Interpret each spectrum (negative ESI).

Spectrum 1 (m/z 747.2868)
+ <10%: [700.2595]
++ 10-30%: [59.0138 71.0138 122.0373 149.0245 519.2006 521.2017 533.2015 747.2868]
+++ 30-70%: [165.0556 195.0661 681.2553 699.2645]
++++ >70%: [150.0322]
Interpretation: Ion C37H47O16-, likely [M-H]- of C37H48O16; structure open. CE 27.5.
Chance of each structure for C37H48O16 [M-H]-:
- COc1cc(C(O)C(CO)Oc2c(OC)cc(C3Oc4c(OC)cc(CCCOC5OC(CO)C(O)C(O)C5O)cc4C3CO)cc2OC)ccc1O (in silico), p=9%
- COc1cc(C(O)C(CO)Oc2c(OC)cc(C3Oc4c(OC)cc(CCCO)cc4C3COC3OC(CO)C(O)C(O)C3O)cc2OC)ccc1O, p=4%
- other, p=87%

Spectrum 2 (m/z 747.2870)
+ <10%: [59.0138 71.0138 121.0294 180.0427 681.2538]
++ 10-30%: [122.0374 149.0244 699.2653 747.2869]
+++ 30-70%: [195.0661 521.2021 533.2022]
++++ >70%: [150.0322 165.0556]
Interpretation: Ion C37H47O16-, likely [M-H]- of C37H48O16; structure open. CE 27.5.
Chance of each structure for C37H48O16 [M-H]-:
- COc1cc(C(O)C(CO)Oc2c(OC)cc(C3Oc4c(OC)cc(CCCOC5OC(CO)C(O)C(O)C5O)cc4C3CO)cc2OC)ccc1O (in silico), p=9%
- COc1cc(C(O)C(CO)Oc2c(OC)cc(C3Oc4c(OC)cc(CCCO)cc4C3COC3OC(CO)C(O)C(O)C3O)cc2OC)ccc1O, p=4%
- other, p=87%

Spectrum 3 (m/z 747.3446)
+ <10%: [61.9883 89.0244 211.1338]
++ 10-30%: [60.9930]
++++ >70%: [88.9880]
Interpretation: No confident match or formula. CE 27.5.

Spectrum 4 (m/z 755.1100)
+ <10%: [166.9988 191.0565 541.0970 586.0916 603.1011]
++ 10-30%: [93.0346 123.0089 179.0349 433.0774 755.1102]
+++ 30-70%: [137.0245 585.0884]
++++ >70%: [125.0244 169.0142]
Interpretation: Composition C34H27O20-; not identified further. Class: Carboxylic acids and derivatives. CE 27.5.

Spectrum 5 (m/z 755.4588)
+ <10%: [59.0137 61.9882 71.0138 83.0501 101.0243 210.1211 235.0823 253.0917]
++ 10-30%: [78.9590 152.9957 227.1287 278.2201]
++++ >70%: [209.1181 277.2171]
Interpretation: Unknown. CE 27.5.

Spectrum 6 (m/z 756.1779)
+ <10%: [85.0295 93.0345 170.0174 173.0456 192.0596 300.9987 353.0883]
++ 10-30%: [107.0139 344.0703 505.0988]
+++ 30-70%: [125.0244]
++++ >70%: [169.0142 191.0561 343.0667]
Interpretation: C35H34NO18- fits the precursor and fragments; [M-H]- of C35H35NO18. Structure not assigned. CE 27.5.

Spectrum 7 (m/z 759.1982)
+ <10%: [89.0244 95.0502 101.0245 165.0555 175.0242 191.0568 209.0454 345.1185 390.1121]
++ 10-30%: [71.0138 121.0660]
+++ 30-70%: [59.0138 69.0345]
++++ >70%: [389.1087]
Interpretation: Ion C32H39O21-; neutral C32H40O21, RDBE 13; structure open. CE 27.5.

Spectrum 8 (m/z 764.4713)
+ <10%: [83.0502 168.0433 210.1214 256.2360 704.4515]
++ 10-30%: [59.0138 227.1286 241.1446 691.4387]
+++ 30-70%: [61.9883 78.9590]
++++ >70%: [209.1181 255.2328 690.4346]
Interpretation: Composition C38H71NO12P-; not identified further. Class: Glycerophospholipids. CE 27.5.

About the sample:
Source given for the study: Nyssa sinensis
Acquired on: Q Exactive
Study: Reference metabolome of Nyssa sinensis, several tissues, redundant spectra removed
